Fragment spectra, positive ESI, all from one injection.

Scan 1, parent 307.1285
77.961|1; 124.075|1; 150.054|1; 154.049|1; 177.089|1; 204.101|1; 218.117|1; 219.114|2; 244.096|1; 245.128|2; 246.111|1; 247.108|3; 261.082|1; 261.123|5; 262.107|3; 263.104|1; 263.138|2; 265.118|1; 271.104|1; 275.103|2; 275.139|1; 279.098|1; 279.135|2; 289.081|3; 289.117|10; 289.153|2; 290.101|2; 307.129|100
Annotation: Composition C15H19N2O5+; not identified further. Retention 1.8 min.
Fragment ions: m/z 124.075 C7H10NO+ | m/z 150.054 C8H8NO2+ | m/z 154.049 C7H8NO3+ | m/z 204.101 C12H14NO2+ | m/z 218.117 C13H16NO2+ loss of C2H3NO3 | m/z 244.096 C14H14NO3+ loss of CH5NO2 | m/z 245.128 C14H17N2O2+ loss of CH2O3 | m/z 246.111 C14H16NO3+ loss of CH3NO2 | m/z 261.123 C14H17N2O3+ loss of CH2O2 | m/z 262.107 C14H16NO4+ loss of CH3NO | m/z 263.138 C14H19N2O3+ loss of CO2 | m/z 265.118 C13H17N2O4+ loss of C2H2O | m/z 289.117 C15H17N2O4+ loss of H2O | m/z 290.101 C15H16NO5+ loss of NH3 | m/z 307.129 precursor

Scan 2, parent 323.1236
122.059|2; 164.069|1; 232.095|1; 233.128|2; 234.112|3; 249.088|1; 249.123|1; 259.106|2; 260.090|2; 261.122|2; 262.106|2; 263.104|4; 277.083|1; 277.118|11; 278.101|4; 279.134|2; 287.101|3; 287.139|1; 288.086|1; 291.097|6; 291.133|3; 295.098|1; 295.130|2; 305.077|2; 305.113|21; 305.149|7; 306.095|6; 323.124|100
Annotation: Composition C15H19N2O6+; not identified further. Retention 1.9 min.
Fragment ions: m/z 122.059 C7H8NO+ | m/z 164.069 C9H10NO2+ | m/z 233.128 C13H17N2O2+ loss of C2H2O4 | m/z 234.112 C13H16NO3+ loss of C2H3NO3 | m/z 249.123 C13H17N2O3+ loss of C2H2O3 | m/z 259.106 C14H15N2O3+ loss of CH2O2 + H2O | m/z 260.090 C14H14NO4+ loss of CH5NO2 | m/z 261.122 C14H17N2O3+ loss of CH2O3 | m/z 262.106 C14H16NO4+ loss of CH3NO2 | m/z 277.118 C14H17N2O4+ loss of CH2O2 | m/z 278.101 C14H16NO5+ loss of CH3NO | m/z 279.134 C14H19N2O4+ loss of CO2 | m/z 287.101 C15H15N2O4+ loss of 2 H2O | m/z 288.086 C15H14NO5+ loss of H2O + NH3 | m/z 291.097 C14H15N2O5+ loss of CH4O | m/z 305.113 C15H17N2O5+ loss of H2O | m/z 306.095 C15H16NO6+ loss of NH3 | m/z 323.124 precursor

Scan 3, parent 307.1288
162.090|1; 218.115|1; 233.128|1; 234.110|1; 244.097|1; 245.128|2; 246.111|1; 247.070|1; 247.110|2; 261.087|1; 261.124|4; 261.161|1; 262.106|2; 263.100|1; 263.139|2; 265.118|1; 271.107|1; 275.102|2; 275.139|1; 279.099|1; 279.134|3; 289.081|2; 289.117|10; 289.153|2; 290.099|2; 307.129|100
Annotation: Composition C15H19N2O5+; not identified further. Retention 1.9 min.
Fragment ions: m/z 162.090 C10H12NO+ | m/z 233.128 C13H17N2O2+ loss of C2H2O3 | m/z 244.097 C14H14NO3+ loss of CH5NO2 | m/z 245.128 C14H17N2O2+ loss of CH2O3 | m/z 246.111 C14H16NO3+ loss of CH3NO2 | m/z 247.070 C12H11N2O4+ loss of C3H8O | m/z 262.106 C14H16NO4+ loss of CH3NO | m/z 263.139 C14H19N2O3+ loss of CO2 | m/z 265.118 C13H17N2O4+ loss of C2H2O | m/z 271.107 C15H15N2O3+ loss of 2 H2O | m/z 275.102 C14H15N2O4+ loss of CH4O | m/z 279.134 C14H19N2O4+ loss of CO | m/z 289.117 C15H17N2O4+ loss of H2O | m/z 307.129 precursor

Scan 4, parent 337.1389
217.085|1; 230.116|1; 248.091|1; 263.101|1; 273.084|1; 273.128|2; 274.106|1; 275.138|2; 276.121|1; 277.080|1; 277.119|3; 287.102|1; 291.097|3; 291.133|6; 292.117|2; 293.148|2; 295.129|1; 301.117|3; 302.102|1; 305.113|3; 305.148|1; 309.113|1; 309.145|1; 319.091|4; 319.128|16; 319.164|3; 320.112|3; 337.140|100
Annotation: Tentative composition C16H21N2O6+. Retention 2.2 min.
Fragment ions: m/z 217.085 C13H13O3+ | m/z 230.116 C14H16NO2+ | m/z 248.091 C13H14NO4+ loss of C3H7NO2 | m/z 263.101 C13H15N2O4+ loss of C3H6O2 | m/z 274.106 C15H16NO4+ loss of CH5NO2 | m/z 275.138 C15H19N2O3+ loss of CH2O3 | m/z 276.121 C15H18NO4+ loss of CH3NO2 | m/z 277.080 C13H13N2O5+ loss of C3H8O | m/z 287.102 C15H15N2O4+ loss of CH6O2 | m/z 291.097 C14H15N2O5+ loss of C2H6O | m/z 291.133 C15H19N2O4+ loss of CH2O2 | m/z 292.117 C15H18NO5+ loss of CH3NO | m/z 293.148 C15H21N2O4+ loss of CO2 | m/z 295.129 C14H19N2O5+ loss of C2H2O | m/z 301.117 C16H17N2O4+ loss of 2 H2O | m/z 302.102 C16H16NO5+ loss of H2O + NH3 | m/z 305.113 C15H17N2O5+ loss of CH4O | m/z 319.128 C16H19N2O5+ loss of H2O | m/z 320.112 C16H18NO6+ loss of NH3 | m/z 337.140 precursor

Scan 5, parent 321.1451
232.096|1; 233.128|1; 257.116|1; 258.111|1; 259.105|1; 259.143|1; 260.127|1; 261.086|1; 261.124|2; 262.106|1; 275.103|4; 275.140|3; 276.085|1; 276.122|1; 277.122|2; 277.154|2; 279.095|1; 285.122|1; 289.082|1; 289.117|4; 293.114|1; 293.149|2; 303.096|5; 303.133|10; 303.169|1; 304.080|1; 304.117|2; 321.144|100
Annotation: Composition C16H21N2O5+; not identified further. Retention 2.4 min.
Fragment ions: m/z 232.096 C13H14NO3+ loss of C3H7NO2 | m/z 233.128 C13H17N2O2+ loss of C3H4O3 | m/z 258.111 C15H16NO3+ loss of CH5NO2 | m/z 259.143 C15H19N2O2+ loss of CH2O3 | m/z 260.127 C15H18NO3+ loss of CH3NO2 | m/z 261.086 C13H13N2O4+ loss of C3H8O | m/z 262.106 C14H16NO4+ loss of C2H5NO | m/z 276.085 C14H14NO5+ loss of C2H7N | m/z 276.122 C15H18NO4+ loss of CH3NO | m/z 277.154 C15H21N2O3+ loss of CO2 | m/z 285.122 C16H17N2O3+ loss of 2 H2O | m/z 289.117 C15H17N2O4+ loss of CH4O | m/z 293.149 C15H21N2O4+ loss of CO | m/z 303.133 C16H19N2O4+ loss of H2O | m/z 304.117 C16H18NO5+ loss of NH3 | m/z 321.144 precursor

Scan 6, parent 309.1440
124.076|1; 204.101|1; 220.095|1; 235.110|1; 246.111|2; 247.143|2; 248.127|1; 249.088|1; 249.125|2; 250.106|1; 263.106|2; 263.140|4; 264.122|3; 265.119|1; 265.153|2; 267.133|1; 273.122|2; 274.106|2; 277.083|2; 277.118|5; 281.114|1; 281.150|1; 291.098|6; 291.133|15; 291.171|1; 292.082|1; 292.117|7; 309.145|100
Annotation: Composition C15H21N2O5+; not identified further. Retention 2.6 min.
Fragment ions: m/z 124.076 C7H10NO+ | m/z 204.101 C12H14NO2+ | m/z 220.095 C12H14NO3+ loss of C3H7NO2 | m/z 246.111 C14H16NO3+ loss of CH5NO2 | m/z 247.143 C14H19N2O2+ loss of CH2O3 | m/z 248.127 C14H18NO3+ loss of CH3NO2 | m/z 250.106 C13H16NO4+ loss of C2H5NO | m/z 264.122 C14H18NO4+ loss of CH3NO | m/z 265.153 C14H21N2O3+ loss of CO2 | m/z 267.133 C13H19N2O4+ loss of C2H2O | m/z 273.122 C15H17N2O3+ loss of 2 H2O | m/z 274.106 C15H16NO4+ loss of H2O + NH3 | m/z 277.118 C14H17N2O4+ loss of CH4O | m/z 291.133 C15H19N2O4+ loss of H2O | m/z 292.117 C15H18NO5+ loss of NH3 | m/z 309.145 precursor

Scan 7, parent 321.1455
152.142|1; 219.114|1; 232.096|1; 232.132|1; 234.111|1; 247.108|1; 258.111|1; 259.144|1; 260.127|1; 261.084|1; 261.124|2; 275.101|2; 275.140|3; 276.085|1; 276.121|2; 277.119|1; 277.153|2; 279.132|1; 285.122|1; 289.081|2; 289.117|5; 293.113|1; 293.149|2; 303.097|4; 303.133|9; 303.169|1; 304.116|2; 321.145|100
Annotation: Composition C16H21N2O5+; not identified further. Retention 2.7 min.
Fragment ions: m/z 152.142 C10H18N+ | m/z 232.096 C13H14NO3+ loss of C3H7NO2 | m/z 232.132 C14H18NO2+ loss of C2H3NO3 | m/z 234.111 C13H16NO3+ loss of C3H5NO2 | m/z 258.111 C15H16NO3+ loss of CH5NO2 | m/z 260.127 C15H18NO3+ loss of CH3NO2 | m/z 275.101 C14H15N2O4+ loss of C2H6O | m/z 276.085 C14H14NO5+ loss of C2H7N | m/z 276.121 C15H18NO4+ loss of CH3NO | m/z 277.153 C15H21N2O3+ loss of CO2 | m/z 285.122 C16H17N2O3+ loss of 2 H2O | m/z 289.117 C15H17N2O4+ loss of CH4O | m/z 293.113 C14H17N2O5+ loss of C2H4 | m/z 293.149 C15H21N2O4+ loss of CO | m/z 303.133 C16H19N2O4+ loss of H2O | m/z 304.116 C16H18NO5+ loss of NH3 | m/z 321.145 precursor

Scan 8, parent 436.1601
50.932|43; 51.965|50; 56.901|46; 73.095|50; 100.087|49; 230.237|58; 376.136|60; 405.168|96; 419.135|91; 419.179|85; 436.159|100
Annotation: No annotation. Retention 3.9 min.

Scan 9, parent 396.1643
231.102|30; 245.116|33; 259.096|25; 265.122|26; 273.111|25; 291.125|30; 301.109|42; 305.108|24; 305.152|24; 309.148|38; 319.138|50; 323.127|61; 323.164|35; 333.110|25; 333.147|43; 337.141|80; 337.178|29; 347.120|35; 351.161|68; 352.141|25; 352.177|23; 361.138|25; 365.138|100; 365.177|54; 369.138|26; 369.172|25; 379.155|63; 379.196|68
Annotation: No annotation. Retention 4.5 min.

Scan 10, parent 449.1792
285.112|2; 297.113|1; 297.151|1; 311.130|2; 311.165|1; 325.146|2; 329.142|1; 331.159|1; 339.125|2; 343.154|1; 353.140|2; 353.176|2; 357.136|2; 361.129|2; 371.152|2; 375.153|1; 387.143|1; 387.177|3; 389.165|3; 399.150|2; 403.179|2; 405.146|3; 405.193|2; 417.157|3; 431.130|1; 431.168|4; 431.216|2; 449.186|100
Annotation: No annotation. Retention 5.8 min.

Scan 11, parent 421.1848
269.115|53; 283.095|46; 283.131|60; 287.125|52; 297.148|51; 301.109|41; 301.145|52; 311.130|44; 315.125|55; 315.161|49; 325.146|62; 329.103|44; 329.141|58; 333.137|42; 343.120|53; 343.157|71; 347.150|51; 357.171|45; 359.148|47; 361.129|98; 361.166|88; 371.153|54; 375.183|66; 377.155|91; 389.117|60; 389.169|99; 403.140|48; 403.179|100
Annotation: No confident match or formula. Retention 5.8 min.

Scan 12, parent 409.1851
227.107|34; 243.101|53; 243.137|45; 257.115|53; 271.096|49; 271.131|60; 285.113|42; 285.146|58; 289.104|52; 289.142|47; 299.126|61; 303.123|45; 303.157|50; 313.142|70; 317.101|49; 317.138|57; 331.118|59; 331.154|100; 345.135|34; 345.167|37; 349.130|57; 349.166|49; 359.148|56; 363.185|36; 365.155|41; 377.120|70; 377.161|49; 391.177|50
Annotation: Ion C21H29O8+, likely [M+H]+ of C21H28O8; structure open. Retention 6.2 min.
Fragment ions: m/z 243.101 C15H15O3+ | m/z 243.137 C16H19O2+ | m/z 257.115 C16H17O3+ | m/z 271.131 C17H19O3+ | m/z 285.146 C18H21O3+ | m/z 289.142 C17H21O4+ | m/z 299.126 C18H19O4+ | m/z 303.123 C17H19O5+ | m/z 313.142 C19H21O4+ loss of C2H8O4 | m/z 317.138 C18H21O5+ loss of C3H8O3 | m/z 331.118 C18H19O6+ loss of C3H10O2 | m/z 331.154 C19H23O5+ loss of C2H6O3 | m/z 359.148 C20H23O6+ loss of CH6O2

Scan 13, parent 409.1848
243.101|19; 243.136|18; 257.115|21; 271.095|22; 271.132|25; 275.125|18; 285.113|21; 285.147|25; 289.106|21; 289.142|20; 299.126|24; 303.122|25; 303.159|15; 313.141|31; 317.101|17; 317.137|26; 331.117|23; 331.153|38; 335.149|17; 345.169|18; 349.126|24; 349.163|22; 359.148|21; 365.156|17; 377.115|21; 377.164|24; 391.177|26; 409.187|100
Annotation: Ion C21H29O8+, likely [M+H]+ of C21H28O8; structure open. Retention 6.2 min.
Fragment ions: m/z 243.101 C15H15O3+ | m/z 243.136 C16H19O2+ | m/z 257.115 C16H17O3+ | m/z 271.132 C17H19O3+ | m/z 285.147 C18H21O3+ | m/z 289.106 C16H17O5+ | m/z 289.142 C17H21O4+ | m/z 299.126 C18H19O4+ | m/z 303.122 C17H19O5+ | m/z 303.159 C18H23O4+ | m/z 313.141 C19H21O4+ loss of C2H8O4 | m/z 317.137 C18H21O5+ loss of C3H8O3 | m/z 331.117 C18H19O6+ loss of C3H10O2 | m/z 331.153 C19H23O5+ loss of C2H6O3 | m/z 345.169 C20H25O5+ loss of CH2O2 + H2O | m/z 349.126 C18H21O7+ loss of C3H8O | m/z 349.163 C19H25O6+ loss of C2H4O2 | m/z 359.148 C20H23O6+ loss of CH6O2 | m/z 409.187 precursor

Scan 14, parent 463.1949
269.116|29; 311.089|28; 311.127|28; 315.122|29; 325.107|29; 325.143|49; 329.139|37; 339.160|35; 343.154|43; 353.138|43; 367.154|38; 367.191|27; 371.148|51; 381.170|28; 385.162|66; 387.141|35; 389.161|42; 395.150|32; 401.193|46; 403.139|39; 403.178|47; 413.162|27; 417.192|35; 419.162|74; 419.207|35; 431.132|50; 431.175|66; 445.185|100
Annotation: Composition C24H31O9+; not identified further. Retention 6.5 min.
Candidates for C24H30O9 [M+H]+, with the chance of each: COC(=O)C1CC(OC(C)=O)C(=O)C2C1(C)CCC1C(=O)OC(C(O)c3ccco3)CC12C (29%) | COC(=O)C1CC(OC(C)=O)C(=O)C2C1(C)CCC1C(=O)OC(c3ccoc3CO)CC12C (16%) | Retrocalamin, COC(=O)CC(O)C1(C)CC(=O)C(O)C2(C)C1CCC1(C)C(c3ccoc3)OC(=O)C3OC312 (11%) | COC(=O)C1CC(OC(C)=O)C(=O)C2C1(C)CCC1C(=O)OC(C3CC=CC(=O)O3)CC12C (4%) | C=C(C)C1CC=C2C(=O)OC(CC(C)(O)C=C3C=C(C(=O)OC)C(OC)(C1)O3)C2OC(C)=O (3%) | not listed (37%)
Fragment ions: m/z 269.116 C17H17O3+ | m/z 311.127 C19H19O4+ | m/z 315.122 C18H19O5+ | m/z 325.143 C20H21O4+ | m/z 343.154 C20H23O5+ | m/z 353.138 C21H21O5+ | m/z 367.154 C22H23O5+ loss of C2H8O4 | m/z 371.148 C21H23O6+ loss of C3H8O3 | m/z 387.141 C21H23O7+ loss of C3H8O2 | m/z 419.207 C23H31O7+ loss of CO2 | m/z 445.185 C24H29O8+ loss of H2O

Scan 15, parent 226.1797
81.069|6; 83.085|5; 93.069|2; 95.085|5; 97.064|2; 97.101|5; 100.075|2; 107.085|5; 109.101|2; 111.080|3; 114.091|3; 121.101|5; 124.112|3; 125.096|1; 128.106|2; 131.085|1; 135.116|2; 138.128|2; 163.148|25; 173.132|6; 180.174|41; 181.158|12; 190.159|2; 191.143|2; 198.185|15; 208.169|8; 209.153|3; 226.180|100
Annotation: Composition C13H24NO2+; not identified further. Retention 6.5 min.
Fragment ions: m/z 81.069 C6H9+ | m/z 83.085 C6H11+ | m/z 95.085 C7H11+ | m/z 97.064 C6H9O+ | m/z 97.101 C7H13+ | m/z 100.075 C5H10NO+ | m/z 107.085 C8H11+ | m/z 111.080 C7H11O+ | m/z 114.091 C6H12NO+ | m/z 121.101 C9H13+ | m/z 124.112 C8H14N+ | m/z 128.106 C7H14NO+ loss of C6H10O | m/z 138.128 C9H16N+ loss of C4H8O2 | m/z 163.148 C12H19+ loss of CH5NO2 | m/z 173.132 C13H17+ loss of 2 H2O + NH3 | m/z 180.174 C12H22N+ loss of CH2O2 | m/z 181.158 C12H21O+ loss of CH3NO | m/z 190.159 C13H20N+ loss of 2 H2O | m/z 198.185 C12H24NO+ loss of CO | m/z 208.169 C13H22NO+ loss of H2O | m/z 209.153 C13H21O2+ loss of NH3 | m/z 226.180 precursor

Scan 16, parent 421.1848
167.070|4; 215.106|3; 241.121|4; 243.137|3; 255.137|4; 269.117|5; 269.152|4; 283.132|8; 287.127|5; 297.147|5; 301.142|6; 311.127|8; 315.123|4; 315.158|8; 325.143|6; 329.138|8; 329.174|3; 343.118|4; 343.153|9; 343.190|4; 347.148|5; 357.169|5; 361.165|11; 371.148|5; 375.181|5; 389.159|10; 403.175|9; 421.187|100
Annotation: Ion C22H29O8+, likely [M+H]+ of C22H28O8; structure open. Retention 7.1 min.
Fragment ions: m/z 167.070 C9H11O3+ | m/z 215.106 C14H15O2+ | m/z 241.121 C16H17O2+ | m/z 243.137 C16H19O2+ | m/z 255.137 C17H19O2+ | m/z 269.117 C17H17O3+ | m/z 269.152 C18H21O2+ | m/z 283.132 C18H19O3+ | m/z 287.127 C17H19O4+ | m/z 297.147 C19H21O3+ | m/z 301.142 C18H21O4+ | m/z 311.127 C19H19O4+ | m/z 315.158 C19H23O4+ | m/z 325.143 C20H21O4+ loss of C2H8O4 | m/z 329.138 C19H21O5+ loss of C3H8O3 | m/z 329.174 C20H25O4+ loss of C2H4O4 | m/z 343.118 C19H19O6+ loss of C3H10O2 | m/z 343.153 C20H23O5+ loss of C2H6O3 | m/z 343.190 C21H27O4+ loss of CH2O4 | m/z 347.148 C19H23O6+ loss of C3H6O2 | m/z 357.169 C21H25O5+ loss of CH2O2 + H2O | m/z 361.165 C20H25O6+ loss of C2H4O2 | m/z 371.148 C21H23O6+ loss of CH6O2 | m/z 389.159 C21H25O7+ loss of CH4O | m/z 403.175 C22H27O7+ loss of H2O | m/z 421.187 precursor

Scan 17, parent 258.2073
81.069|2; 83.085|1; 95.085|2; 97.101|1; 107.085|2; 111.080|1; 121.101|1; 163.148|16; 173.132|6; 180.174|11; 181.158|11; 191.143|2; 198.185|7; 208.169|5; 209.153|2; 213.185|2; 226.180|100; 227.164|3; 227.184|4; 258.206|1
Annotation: Ion C14H28NO3+, likely [M+H]+ of C14H27NO3; structure open. Class: Fatty Acyls. Retention 8.1 min.
Candidates for C14H27NO3 [M+H]+, with the chance of each: COC(=O)CCCCCCCCCCCC(N)=O (in silico) (9%) | 14-amino-14-oxotetradecanoic acid, NC(=O)CCCCCCCCCCCCC(=O)O (in silico) (3%) | not listed (88%)
Fragment ions: m/z 163.148 C12H19+ loss of C2H9NO3 | m/z 173.132 C13H17+ loss of CH11NO3 | m/z 180.174 C12H22N+ loss of C2H6O3 | m/z 181.158 C12H21O+ loss of C2H7NO2 | m/z 198.185 C12H24NO+ loss of C2H4O2 | m/z 208.169 C13H22NO+ loss of CH6O2 | m/z 226.180 C13H24NO2+ loss of CH4O | m/z 258.206 precursor

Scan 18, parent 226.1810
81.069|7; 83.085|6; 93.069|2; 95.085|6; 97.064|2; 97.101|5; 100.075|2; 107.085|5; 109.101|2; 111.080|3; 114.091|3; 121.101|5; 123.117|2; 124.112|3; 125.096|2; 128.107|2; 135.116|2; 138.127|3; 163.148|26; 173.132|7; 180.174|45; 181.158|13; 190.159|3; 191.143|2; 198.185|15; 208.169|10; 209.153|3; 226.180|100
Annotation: Composition C13H24NO2+; not identified further. Retention 8.1 min.
Fragment ions: m/z 81.069 C6H9+ | m/z 83.085 C6H11+ | m/z 93.069 C7H9+ | m/z 95.085 C7H11+ | m/z 97.064 C6H9O+ | m/z 97.101 C7H13+ | m/z 100.075 C5H10NO+ | m/z 107.085 C8H11+ | m/z 111.080 C7H11O+ | m/z 114.091 C6H12NO+ | m/z 121.101 C9H13+ | m/z 124.112 C8H14N+ | m/z 128.107 C7H14NO+ loss of C6H10O | m/z 138.127 C9H16N+ loss of C4H8O2 | m/z 163.148 C12H19+ loss of CH5NO2 | m/z 173.132 C13H17+ loss of 2 H2O + NH3 | m/z 180.174 C12H22N+ loss of CH2O2 | m/z 181.158 C12H21O+ loss of CH3NO | m/z 190.159 C13H20N+ loss of 2 H2O | m/z 198.185 C12H24NO+ loss of CO | m/z 208.169 C13H22NO+ loss of H2O | m/z 209.153 C13H21O2+ loss of NH3 | m/z 226.180 precursor

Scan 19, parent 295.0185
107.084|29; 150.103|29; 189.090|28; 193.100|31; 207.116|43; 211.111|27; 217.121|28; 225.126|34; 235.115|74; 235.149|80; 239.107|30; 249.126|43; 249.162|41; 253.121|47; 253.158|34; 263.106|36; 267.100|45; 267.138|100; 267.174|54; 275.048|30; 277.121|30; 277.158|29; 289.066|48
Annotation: No confident match or formula. Retention 8.1 min.

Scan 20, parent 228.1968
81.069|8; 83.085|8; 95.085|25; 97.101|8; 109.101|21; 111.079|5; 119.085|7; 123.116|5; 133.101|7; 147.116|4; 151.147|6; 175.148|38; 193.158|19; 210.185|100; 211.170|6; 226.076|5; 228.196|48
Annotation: Ion C13H26NO2+, likely [M+H]+ of C13H25NO2; structure open. Class: Fatty Acyls. Retention 8.3 min.
Candidates for C13H25NO2 [M+H]+, with the chance of each: 13-aminotridec-8-enoic acid, NCCCCC=CCCCCCCC(=O)O (31%) | not listed (69%)
Fragment ions: m/z 81.069 C6H9+ | m/z 83.085 C6H11+ | m/z 95.085 C7H11+ | m/z 97.101 C7H13+ | m/z 109.101 C8H13+ | m/z 111.079 C7H11O+ | m/z 119.085 C9H11+ | m/z 123.116 C9H15+ | m/z 133.101 C10H13+ loss of C3H13NO2 | m/z 147.116 C11H15+ loss of C2H11NO2 | m/z 151.147 C11H19+ loss of C2H7NO2 | m/z 175.148 C13H19+ loss of 2 H2O + NH3 | m/z 193.158 C13H21O+ loss of H2O + NH3 | m/z 210.185 C13H24NO+ loss of H2O | m/z 228.196 precursor

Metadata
Source given for the study: environmental samples
Acquired on: Q Exactive
Sample metadata: setting: Eastern Tropical North Pacific, deep water (>500 m); material: deep seawater dissolved organic matter
Data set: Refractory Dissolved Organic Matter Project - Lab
Tags: dissolved organic matter
